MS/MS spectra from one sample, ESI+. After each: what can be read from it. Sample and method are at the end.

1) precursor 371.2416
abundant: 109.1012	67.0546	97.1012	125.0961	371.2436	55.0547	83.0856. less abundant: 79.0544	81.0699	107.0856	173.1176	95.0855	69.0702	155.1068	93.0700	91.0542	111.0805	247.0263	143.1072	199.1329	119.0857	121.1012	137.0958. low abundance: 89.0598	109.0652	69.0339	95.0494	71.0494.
Level 3: related to the [M+H]+ ion of Bonactin, CCC(O)CC1CCC(C(C)C(=O)OC(C)CC2CCC(C(C)C(=O)O)O2)O1, with -CH2O (-30.0106 Da). Formula C20H34O6, [M+H]+. Treat the relationship as a lead only. Retention time: 4.7 min.
Assigned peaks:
  371.2436 precursor
  199.1329 C11H19O3+
  137.0958 C9H13O+
  125.0961 C8H13O+
  121.1012 C9H13+
  119.0857 C9H11+
  111.0805 C7H11O+
  109.1012 C8H13+
  109.0652 C7H9O+
  107.0856 C8H11+
  97.1012 C7H13+
  95.0855 C7H11+
  95.0494 C6H7O+
  93.0700 C7H9+
  91.0542 C7H7+
  83.0856 C6H11+
  81.0699 C6H9+
  79.0544 C6H7+
  71.0494 C4H7O+
  69.0702 C5H9+
  69.0339 C4H5O+
  67.0546 C5H7+
  55.0547 C4H7+

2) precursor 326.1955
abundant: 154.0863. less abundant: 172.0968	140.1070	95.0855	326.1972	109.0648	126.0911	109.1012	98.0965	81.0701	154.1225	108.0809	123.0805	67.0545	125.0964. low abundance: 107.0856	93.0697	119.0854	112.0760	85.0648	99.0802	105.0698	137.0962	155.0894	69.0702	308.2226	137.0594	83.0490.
Tentative composition C17H28NO5+. Retention time: 4.8 min.
Assigned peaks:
  326.1972 precursor
  172.0968 C8H14NO3+
  154.1225 C9H16NO+
  154.0863 C8H12NO2+
  140.1070 C8H14NO+
  126.0911 C7H12NO+
  125.0964 C8H13O+
  123.0805 C8H11O+
  119.0854 C9H11+
  112.0760 C6H10NO+
  109.1012 C8H13+
  109.0648 C7H9O+
  108.0809 C7H10N+
  107.0856 C8H11+
  99.0802 C6H11O+
  98.0965 C6H12N+
  95.0855 C7H11+
  93.0697 C7H9+
  85.0648 C5H9O+
  81.0701 C6H9+
  67.0545 C5H7+

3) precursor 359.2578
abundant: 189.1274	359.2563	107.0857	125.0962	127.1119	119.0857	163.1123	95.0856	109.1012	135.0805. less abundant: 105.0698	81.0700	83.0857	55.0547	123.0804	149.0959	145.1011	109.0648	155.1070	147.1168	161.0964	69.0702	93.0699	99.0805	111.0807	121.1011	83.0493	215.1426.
Tentative composition C23H35O3+. Retention time: 4.8 min.
Assigned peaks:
  359.2563 precursor
  215.1426 C15H19O+
  189.1274 C13H17O+
  163.1123 C11H15O+
  161.0964 C11H13O+
  155.1070 C9H15O2+
  149.0959 C10H13O+
  147.1168 C11H15+
  145.1011 C11H13+
  135.0805 C9H11O+
  127.1119 C8H15O+
  125.0962 C8H13O+
  123.0804 C8H11O+
  121.1011 C9H13+
  119.0857 C9H11+
  111.0807 C7H11O+
  109.1012 C8H13+
  109.0648 C7H9O+
  107.0857 C8H11+
  105.0698 C8H9+
  99.0805 C6H11O+
  95.0856 C7H11+
  93.0699 C7H9+
  83.0857 C6H11+
  83.0493 C5H7O+
  81.0700 C6H9+
  69.0702 C5H9+
  55.0547 C4H7+

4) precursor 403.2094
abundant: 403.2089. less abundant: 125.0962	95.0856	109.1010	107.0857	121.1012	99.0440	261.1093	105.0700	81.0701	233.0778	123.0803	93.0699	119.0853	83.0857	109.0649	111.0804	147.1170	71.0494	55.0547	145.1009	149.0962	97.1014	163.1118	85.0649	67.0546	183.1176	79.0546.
Formula C21H32O6 ([M+Na]+), rings plus double bonds: 6. No structure assigned. Retention time: 4.9 min.
Assigned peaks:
  403.2089 precursor
  261.1093 C13H18NaO4+
  233.0778 C11H14NaO4+
  183.1176 C14H15+
  163.1118 C11H15O+
  149.0962 C10H13O+
  147.1170 C11H15+
  145.1009 C11H13+
  125.0962 C8H13O+
  123.0803 C8H11O+
  121.1012 C9H13+
  119.0853 C9H11+
  111.0804 C7H11O+
  109.1010 C8H13+
  109.0649 C7H9O+
  107.0857 C8H11+
  105.0700 C8H9+
  99.0440 C5H7O2+
  97.1014 C7H13+
  95.0856 C7H11+
  93.0699 C7H9+
  85.0649 C5H9O+
  83.0857 C6H11+
  81.0701 C6H9+
  79.0546 C6H7+
  71.0494 C4H7O+
  67.0546 C5H7+
  55.0547 C4H7+

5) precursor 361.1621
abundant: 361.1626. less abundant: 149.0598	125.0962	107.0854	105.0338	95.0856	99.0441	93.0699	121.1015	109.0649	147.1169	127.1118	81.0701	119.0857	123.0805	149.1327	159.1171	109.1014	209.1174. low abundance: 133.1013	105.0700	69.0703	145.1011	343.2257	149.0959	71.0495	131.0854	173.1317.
The ion is C18H26NaO6+. Another ion of the same compound would help confirm this. Retention time: 4.9 min.
Assigned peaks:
  361.1626 precursor
  209.1174 C12H17O3+
  173.1317 C13H17+
  159.1171 C12H15+
  149.1327 C11H17+
  149.0959 C10H13O+
  149.0598 C9H9O2+
  147.1169 C11H15+
  145.1011 C11H13+
  133.1013 C10H13+
  131.0854 C10H11+
  127.1118 C8H15O+
  125.0962 C8H13O+
  123.0805 C8H11O+
  121.1015 C9H13+
  119.0857 C9H11+
  109.1014 C8H13+
  109.0649 C7H9O+
  107.0854 C8H11+
  105.0700 C8H9+
  105.0338 C7H5O+
  99.0441 C5H7O2+
  95.0856 C7H11+
  93.0699 C7H9+
  81.0701 C6H9+
  71.0495 C4H7O+
  69.0703 C5H9+

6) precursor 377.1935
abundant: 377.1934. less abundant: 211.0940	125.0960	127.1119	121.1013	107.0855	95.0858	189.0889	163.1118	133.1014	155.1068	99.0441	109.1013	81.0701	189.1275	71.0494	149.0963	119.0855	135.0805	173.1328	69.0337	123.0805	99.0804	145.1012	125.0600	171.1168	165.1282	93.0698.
The ion is C19H30NaO6+. Another ion of the same compound would help confirm this. Retention time: 5.0 min.
Assigned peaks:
  377.1934 precursor
  211.0940 C9H16NaO4+
  189.1275 C13H17O+
  189.0889 C10H14NaO2+
  173.1328 C13H17+
  171.1168 C13H15+
  165.1282 C11H17O+
  163.1118 C11H15O+
  155.1068 C9H15O2+
  149.0963 C10H13O+
  145.1012 C11H13+
  135.0805 C9H11O+
  133.1014 C10H13+
  127.1119 C8H15O+
  125.0960 C8H13O+
  125.0600 C7H9O2+
  123.0805 C8H11O+
  121.1013 C9H13+
  119.0855 C9H11+
  109.1013 C8H13+
  107.0855 C8H11+
  99.0804 C6H11O+
  99.0441 C5H7O2+
  95.0858 C7H11+
  93.0698 C7H9+
  81.0701 C6H9+
  71.0494 C4H7O+
  69.0337 C4H5O+

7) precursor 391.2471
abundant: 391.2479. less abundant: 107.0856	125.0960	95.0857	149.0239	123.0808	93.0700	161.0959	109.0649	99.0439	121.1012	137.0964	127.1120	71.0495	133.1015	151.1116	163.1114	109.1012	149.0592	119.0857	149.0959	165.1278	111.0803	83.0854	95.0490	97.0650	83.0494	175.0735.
The ion is C23H35O5+. Retention time: 5.0 min.
Assigned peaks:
  391.2479 precursor
  165.1278 C11H17O+
  163.1114 C11H15O+
  161.0959 C11H13O+
  151.1116 C10H15O+
  149.0959 C10H13O+
  149.0592 C9H9O2+
  149.0239 C8H5O3+
  137.0964 C9H13O+
  133.1015 C10H13+
  127.1120 C8H15O+
  125.0960 C8H13O+
  123.0808 C8H11O+
  121.1012 C9H13+
  119.0857 C9H11+
  111.0803 C7H11O+
  109.1012 C8H13+
  109.0649 C7H9O+
  107.0856 C8H11+
  99.0439 C5H7O2+
  97.0650 C6H9O+
  95.0857 C7H11+
  95.0490 C6H7O+
  93.0700 C7H9+
  83.0854 C6H11+
  83.0494 C5H7O+
  71.0495 C4H7O+

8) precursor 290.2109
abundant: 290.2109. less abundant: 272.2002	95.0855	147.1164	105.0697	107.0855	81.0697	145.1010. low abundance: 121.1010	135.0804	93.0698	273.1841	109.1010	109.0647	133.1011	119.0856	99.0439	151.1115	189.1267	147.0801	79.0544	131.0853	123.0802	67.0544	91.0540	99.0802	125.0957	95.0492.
The ion is C18H28NO2+. Retention time: 5.0 min.
Assigned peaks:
  290.2109 precursor
  273.1841 C18H25O2+ (loss of NH3)
  272.2002 C18H26NO+ (loss of H2O)
  189.1267 C13H17O+
  151.1115 C10H15O+
  147.1164 C11H15+
  147.0801 C10H11O+
  145.1010 C11H13+
  135.0804 C9H11O+
  133.1011 C10H13+
  131.0853 C10H11+
  125.0957 C8H13O+
  123.0802 C8H11O+
  121.1010 C9H13+
  119.0856 C9H11+
  109.1010 C8H13+
  109.0647 C7H9O+
  107.0855 C8H11+
  105.0697 C8H9+
  99.0802 C6H11O+
  99.0439 C5H7O2+
  95.0855 C7H11+
  95.0492 C6H7O+
  93.0698 C7H9+
  91.0540 C7H7+
  81.0697 C6H9+
  79.0544 C6H7+
  67.0544 C5H7+

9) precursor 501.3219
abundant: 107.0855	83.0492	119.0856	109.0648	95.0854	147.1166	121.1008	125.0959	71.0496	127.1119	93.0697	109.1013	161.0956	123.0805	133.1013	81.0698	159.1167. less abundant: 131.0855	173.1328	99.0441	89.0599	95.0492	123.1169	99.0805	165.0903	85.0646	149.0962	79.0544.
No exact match. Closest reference: Cucurbitacin IIb, CC(C)(O)CCC(=O)C(C)(O)C1C(O)CC2(C)C3CC=C4C(CC(O)C(O)C4(C)C)C3(C)C(=O)CC12C ([M+H-2H2O]+ 485.3262), shifted by +15.9949 (+O). Ion formula C30H45O6+. Treat the relationship as a lead only. Retention time: 5.0 min.
Assigned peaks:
  173.1328 C13H17+
  165.0903 C10H13O2+
  161.0956 C11H13O+
  159.1167 C12H15+
  149.0962 C10H13O+
  147.1166 C11H15+
  133.1013 C10H13+
  131.0855 C10H11+
  125.0959 C8H13O+
  123.0805 C8H11O+
  121.1008 C9H13+
  119.0856 C9H11+
  109.1013 C8H13+
  109.0648 C7H9O+
  107.0855 C8H11+
  99.0441 C5H7O2+
  95.0854 C7H11+
  95.0492 C6H7O+
  93.0697 C7H9+
  85.0646 C5H9O+
  83.0492 C5H7O+
  81.0698 C6H9+
  79.0544 C6H7+
  71.0496 C4H7O+

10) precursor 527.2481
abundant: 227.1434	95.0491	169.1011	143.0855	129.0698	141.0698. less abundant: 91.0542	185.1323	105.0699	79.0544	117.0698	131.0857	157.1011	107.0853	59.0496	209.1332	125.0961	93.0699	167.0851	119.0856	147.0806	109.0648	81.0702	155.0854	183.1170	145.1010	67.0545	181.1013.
The ion is C26H39O11+. Retention time: 5.0 min.
Assigned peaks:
  227.1434 C16H19O+
  209.1332 C16H17+
  185.1323 C14H17+
  183.1170 C14H15+
  181.1013 C14H13+
  169.1011 C13H13+
  167.0851 C13H11+
  157.1011 C12H13+
  155.0854 C12H11+
  147.0806 C10H11O+
  145.1010 C11H13+
  143.0855 C11H11+
  141.0698 C11H9+
  131.0857 C10H11+
  129.0698 C10H9+
  125.0961 C8H13O+
  119.0856 C9H11+
  117.0698 C9H9+
  109.0648 C7H9O+
  107.0853 C8H11+
  105.0699 C8H9+
  95.0491 C6H7O+
  93.0699 C7H9+
  91.0542 C7H7+
  81.0702 C6H9+
  79.0544 C6H7+
  67.0545 C5H7+
  59.0496 C3H7O+

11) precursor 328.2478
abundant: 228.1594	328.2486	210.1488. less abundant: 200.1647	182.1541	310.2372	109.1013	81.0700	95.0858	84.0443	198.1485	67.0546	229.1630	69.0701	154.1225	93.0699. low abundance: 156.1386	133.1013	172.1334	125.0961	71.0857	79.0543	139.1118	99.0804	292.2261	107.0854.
The ion is C18H34NO4+. Retention time: 5.0 min.
Assigned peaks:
  328.2486 precursor
  310.2372 C18H32NO3+ (loss of H2O)
  228.1594 C12H22NO3+
  210.1488 C12H20NO2+
  200.1647 C11H22NO2+
  198.1485 C11H20NO2+
  182.1541 C11H20NO+
  156.1386 C9H18NO+
  154.1225 C9H16NO+
  109.1013 C8H13+
  95.0858 C7H11+
  93.0699 C7H9+
  84.0443 C4H6NO+
  81.0700 C6H9+
  69.0701 C5H9+
  67.0546 C5H7+

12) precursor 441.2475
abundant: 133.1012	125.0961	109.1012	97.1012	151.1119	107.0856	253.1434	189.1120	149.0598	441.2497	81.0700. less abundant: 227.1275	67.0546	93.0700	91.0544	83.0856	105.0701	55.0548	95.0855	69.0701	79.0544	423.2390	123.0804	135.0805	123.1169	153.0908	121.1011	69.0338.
Level 4: C23H37O8+. Retention time: 5.0 min.
Assigned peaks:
  441.2497 precursor
  423.2390 C23H35O7+ (loss of H2O)
  253.1434 C14H21O4+
  227.1275 C12H19O4+
  189.1120 C9H17O4+
  153.0908 C9H13O2+
  151.1119 C10H15O+
  149.0598 C9H9O2+
  135.0805 C9H11O+
  133.1012 C10H13+
  125.0961 C8H13O+
  123.1169 C9H15+
  123.0804 C8H11O+
  121.1011 C9H13+
  109.1012 C8H13+
  107.0856 C8H11+
  105.0701 C8H9+
  97.1012 C7H13+
  95.0855 C7H11+
  93.0700 C7H9+
  91.0544 C7H7+
  83.0856 C6H11+
  81.0700 C6H9+
  79.0544 C6H7+
  69.0701 C5H9+
  69.0338 C4H5O+
  67.0546 C5H7+
  55.0548 C4H7+

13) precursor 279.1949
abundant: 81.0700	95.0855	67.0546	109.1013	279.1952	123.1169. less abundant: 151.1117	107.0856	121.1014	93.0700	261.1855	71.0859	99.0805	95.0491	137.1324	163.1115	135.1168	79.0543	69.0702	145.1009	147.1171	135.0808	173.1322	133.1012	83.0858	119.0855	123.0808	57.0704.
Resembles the [M+H-H2O]+ spectrum of FA 17:2;O (m/z 265.2162); the precursor differs by +O -H2. Ion formula C17H27O3+. Most simply CH2 oxidized to a carbonyl, position undetermined. Treat the relationship as a lead only. Retention time: 5.1 min.
Assigned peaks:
  279.1952 precursor
  173.1322 C13H17+
  163.1115 C11H15O+
  151.1117 C10H15O+
  147.1171 C11H15+
  145.1009 C11H13+
  137.1324 C10H17+
  135.1168 C10H15+
  135.0808 C9H11O+
  133.1012 C10H13+
  123.1169 C9H15+
  123.0808 C8H11O+
  121.1014 C9H13+
  119.0855 C9H11+
  109.1013 C8H13+
  107.0856 C8H11+
  99.0805 C6H11O+
  95.0855 C7H11+
  95.0491 C6H7O+
  93.0700 C7H9+
  83.0858 C6H11+
  81.0700 C6H9+
  79.0543 C6H7+
  71.0859 C5H11+
  69.0702 C5H9+
  67.0546 C5H7+
  57.0704 C4H9+

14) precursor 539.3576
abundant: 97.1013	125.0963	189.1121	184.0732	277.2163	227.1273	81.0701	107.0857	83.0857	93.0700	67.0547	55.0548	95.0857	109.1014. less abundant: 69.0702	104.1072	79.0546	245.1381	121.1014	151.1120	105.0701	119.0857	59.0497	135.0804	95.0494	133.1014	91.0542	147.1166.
Precursor ion composition C30H51O8+; no structure assigned. Retention time: 5.1 min.
Assigned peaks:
  277.2163 C18H29O2+
  245.1381 C12H21O5+
  227.1273 C12H19O4+
  189.1121 C9H17O4+
  184.0732 C9H12O4+•
  151.1120 C10H15O+
  147.1166 C11H15+
  135.0804 C9H11O+
  133.1014 C10H13+
  125.0963 C8H13O+
  121.1014 C9H13+
  119.0857 C9H11+
  109.1014 C8H13+
  107.0857 C8H11+
  105.0701 C8H9+
  97.1013 C7H13+
  95.0857 C7H11+
  95.0494 C6H7O+
  93.0700 C7H9+
  91.0542 C7H7+
  83.0857 C6H11+
  81.0701 C6H9+
  79.0546 C6H7+
  69.0702 C5H9+
  67.0547 C5H7+
  59.0497 C3H7O+
  55.0548 C4H7+

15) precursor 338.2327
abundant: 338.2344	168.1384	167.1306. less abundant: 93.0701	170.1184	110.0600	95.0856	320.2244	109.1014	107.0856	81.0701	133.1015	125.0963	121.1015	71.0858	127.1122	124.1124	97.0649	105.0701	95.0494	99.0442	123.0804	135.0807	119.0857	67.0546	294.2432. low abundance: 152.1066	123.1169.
The ion is C19H32NO4+. Retention time: 5.1 min.
Assigned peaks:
  338.2344 precursor
  294.2432 C18H32NO2+ (loss of CO2)
  170.1184 C9H16NO2+
  168.1384 C10H18NO+
  152.1066 C9H14NO+
  135.0807 C9H11O+
  133.1015 C10H13+
  127.1122 C8H15O+
  125.0963 C8H13O+
  124.1124 C8H14N+
  123.1169 C9H15+
  123.0804 C8H11O+
  121.1015 C9H13+
  119.0857 C9H11+
  110.0600 C6H8NO+
  109.1014 C8H13+
  107.0856 C8H11+
  105.0701 C8H9+
  99.0442 C5H7O2+
  97.0649 C6H9O+
  95.0856 C7H11+
  95.0494 C6H7O+
  93.0701 C7H9+
  81.0701 C6H9+
  71.0858 C5H11+
  67.0546 C5H7+

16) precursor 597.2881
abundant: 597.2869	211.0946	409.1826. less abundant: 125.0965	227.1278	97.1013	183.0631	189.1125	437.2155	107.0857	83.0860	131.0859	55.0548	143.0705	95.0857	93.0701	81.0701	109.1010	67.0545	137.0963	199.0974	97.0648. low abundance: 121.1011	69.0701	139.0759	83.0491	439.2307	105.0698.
Likely formula C28H46O12 ([M+Na]+, ion C28H46NaO12+). Class: Glycerolipids. Retention time: 5.2 min.
Assigned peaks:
  597.2869 precursor
  439.2307 C21H36NaO8+
  437.2155 C21H34NaO8+
  409.1826 C19H30NaO8+
  227.1278 C12H19O4+
  211.0946 C9H16NaO4+
  199.0974 C10H15O4+
  189.1125 C9H17O4+
  183.0631 C7H12NaO4+
  143.0705 C7H11O3+
  139.0759 C8H11O2+
  137.0963 C9H13O+
  131.0859 C10H11+
  125.0965 C8H13O+
  121.1011 C9H13+
  109.1010 C8H13+
  107.0857 C8H11+
  105.0698 C8H9+
  97.1013 C7H13+
  97.0648 C6H9O+
  95.0857 C7H11+
  93.0701 C7H9+
  83.0860 C6H11+
  83.0491 C5H7O+
  81.0701 C6H9+
  69.0701 C5H9+
  67.0545 C5H7+
  55.0548 C4H7+

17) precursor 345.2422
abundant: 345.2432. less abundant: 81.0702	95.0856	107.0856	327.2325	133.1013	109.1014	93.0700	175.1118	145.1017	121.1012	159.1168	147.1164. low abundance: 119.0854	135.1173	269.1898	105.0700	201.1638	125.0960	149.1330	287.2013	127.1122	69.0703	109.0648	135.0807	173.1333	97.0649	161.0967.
The ion is C22H33O3+. Class: Steroids and steroid derivatives. Retention time: 5.2 min.
Assigned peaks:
  345.2432 precursor
  327.2325 C22H31O2+ (loss of H2O)
  287.2013 C19H27O2+ (loss of C3H6O)
  269.1898 C19H25O+ (loss of C3H8O2)
  201.1638 C15H21+
  175.1118 C12H15O+
  173.1333 C13H17+
  161.0967 C11H13O+
  159.1168 C12H15+
  149.1330 C11H17+
  147.1164 C11H15+
  145.1017 C11H13+
  135.1173 C10H15+
  135.0807 C9H11O+
  133.1013 C10H13+
  127.1122 C8H15O+
  125.0960 C8H13O+
  121.1012 C9H13+
  119.0854 C9H11+
  109.1014 C8H13+
  109.0648 C7H9O+
  107.0856 C8H11+
  105.0700 C8H9+
  97.0649 C6H9O+
  95.0856 C7H11+
  93.0700 C7H9+
  81.0702 C6H9+
  69.0703 C5H9+
Candidates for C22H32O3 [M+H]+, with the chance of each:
  CC(C=O)C1CCC2C3C(=O)C=C4CC(O)CCC4(C)C3CCC12C (in silico), p=0.08
  CC(C=O)C1CCC2C3=CC=C4CC(O)(O)CCC4(C)C3CCC21C, p=0.03
  CC(C=O)C1CCC2C3=CC=C4CCCC(O)(O)C4(C)C3CCC21C, p=0.03
  something else, p=0.86

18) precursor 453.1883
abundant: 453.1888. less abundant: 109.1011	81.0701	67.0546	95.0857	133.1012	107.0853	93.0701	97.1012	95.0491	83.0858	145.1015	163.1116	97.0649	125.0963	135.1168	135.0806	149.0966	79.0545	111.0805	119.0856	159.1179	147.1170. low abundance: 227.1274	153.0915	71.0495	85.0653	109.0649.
Ion C26H29O7+; neutral C26H28O7, RDBE 13; structure open. Retention time: 5.3 min.
Assigned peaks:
  453.1888 precursor
  227.1274 C12H19O4+
  163.1116 C11H15O+
  153.0915 C9H13O2+
  149.0966 C10H13O+
  147.1170 C11H15+
  145.1015 C11H13+
  135.1168 C10H15+
  135.0806 C9H11O+
  133.1012 C10H13+
  125.0963 C8H13O+
  119.0856 C9H11+
  111.0805 C7H11O+
  109.1011 C8H13+
  109.0649 C7H9O+
  107.0853 C8H11+
  97.1012 C7H13+
  97.0649 C6H9O+
  95.0857 C7H11+
  95.0491 C6H7O+
  93.0701 C7H9+
  85.0653 C5H9O+
  83.0858 C6H11+
  81.0701 C6H9+
  79.0545 C6H7+
  71.0495 C4H7O+
  67.0546 C5H7+

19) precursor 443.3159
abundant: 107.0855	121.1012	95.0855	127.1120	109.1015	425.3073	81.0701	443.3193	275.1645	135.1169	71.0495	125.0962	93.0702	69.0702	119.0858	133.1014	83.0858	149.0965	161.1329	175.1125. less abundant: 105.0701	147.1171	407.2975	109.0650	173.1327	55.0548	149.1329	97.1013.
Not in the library, but it fragments like Ergosterol peroxide (CC(C)C(C)C=CC(C)C1CCC2C1(C)CCC1C23C=CC2(CC(O)CCC12C)OO3) offset by +13.9793 = +O -H2. So [M+H]+ of C28H42O4. The link is tentative. Retention time: 5.4 min.
Assigned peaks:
  443.3193 precursor
  175.1125 C12H15O+
  173.1327 C13H17+
  161.1329 C12H17+
  149.1329 C11H17+
  149.0965 C10H13O+
  147.1171 C11H15+
  135.1169 C10H15+
  133.1014 C10H13+
  121.1012 C9H13+
  119.0858 C9H11+
  109.1015 C8H13+
  109.0650 C7H9O+
  107.0855 C8H11+
  105.0701 C8H9+
  97.1013 C7H13+
  95.0855 C7H11+
  93.0702 C7H9+
  83.0858 C6H11+
  81.0701 C6H9+
  71.0495 C4H7O+
  69.0702 C5H9+
  55.0548 C4H7+

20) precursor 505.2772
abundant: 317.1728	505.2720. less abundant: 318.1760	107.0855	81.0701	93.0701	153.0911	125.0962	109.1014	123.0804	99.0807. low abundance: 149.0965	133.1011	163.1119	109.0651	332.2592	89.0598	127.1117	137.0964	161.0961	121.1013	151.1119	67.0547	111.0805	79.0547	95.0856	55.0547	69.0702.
Likely formula C26H42O8 ([M+Na]+, ion C26H42NaO8+). Retention time: 5.5 min.
Assigned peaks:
  505.2720 precursor
  317.1728 C17H26NaO4+
  153.0911 C9H13O2+
  125.0962 C8H13O+
  123.0804 C8H11O+
  109.1014 C8H13+
  107.0855 C8H11+
  99.0807 C6H11O+
  93.0701 C7H9+
  81.0701 C6H9+

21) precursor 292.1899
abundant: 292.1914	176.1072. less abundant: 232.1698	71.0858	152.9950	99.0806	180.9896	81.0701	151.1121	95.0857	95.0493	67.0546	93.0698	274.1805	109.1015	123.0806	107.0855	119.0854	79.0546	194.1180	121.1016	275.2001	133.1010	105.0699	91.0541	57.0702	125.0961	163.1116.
Likely formula C17H25NO3 ([M+H]+, ion C17H26NO3+). Retention time: 5.5 min.
Assigned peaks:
  292.1914 precursor
  274.1805 C17H24NO2+ (loss of H2O)
  232.1698 C15H22NO+ (loss of C2H4O2)
  194.1180 C11H16NO2+ (loss of C6H10O)
  176.1072 C11H14NO+
  163.1116 C11H15O+
  151.1121 C10H15O+
  133.1010 C10H13+
  125.0961 C8H13O+
  123.0806 C8H11O+
  121.1016 C9H13+
  119.0854 C9H11+
  109.1015 C8H13+
  107.0855 C8H11+
  105.0699 C8H9+
  99.0806 C6H11O+
  95.0857 C7H11+
  95.0493 C6H7O+
  93.0698 C7H9+
  91.0541 C7H7+
  81.0701 C6H9+
  79.0546 C6H7+
  71.0858 C5H11+
  67.0546 C5H7+
  57.0702 C4H9+

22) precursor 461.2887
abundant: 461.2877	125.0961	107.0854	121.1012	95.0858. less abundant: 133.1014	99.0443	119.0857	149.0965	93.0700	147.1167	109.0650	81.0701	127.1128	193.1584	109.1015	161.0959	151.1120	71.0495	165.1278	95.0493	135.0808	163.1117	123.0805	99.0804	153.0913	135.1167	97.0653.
The ion is C27H41O6+. Retention time: 5.5 min.
Assigned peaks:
  461.2877 precursor
  193.1584 C13H21O+
  165.1278 C11H17O+
  163.1117 C11H15O+
  161.0959 C11H13O+
  153.0913 C9H13O2+
  151.1120 C10H15O+
  149.0965 C10H13O+
  147.1167 C11H15+
  135.1167 C10H15+
  135.0808 C9H11O+
  133.1014 C10H13+
  127.1128 C8H15O+
  125.0961 C8H13O+
  123.0805 C8H11O+
  121.1012 C9H13+
  119.0857 C9H11+
  109.1015 C8H13+
  109.0650 C7H9O+
  107.0854 C8H11+
  99.0804 C6H11O+
  99.0443 C5H7O2+
  97.0653 C6H9O+
  95.0858 C7H11+
  95.0493 C6H7O+
  93.0700 C7H9+
  81.0701 C6H9+
  71.0495 C4H7O+

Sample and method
Acquired on: Q Exactive
Method: C18 RP-UHPLC Q Exactive positive
Run type: blank
Project: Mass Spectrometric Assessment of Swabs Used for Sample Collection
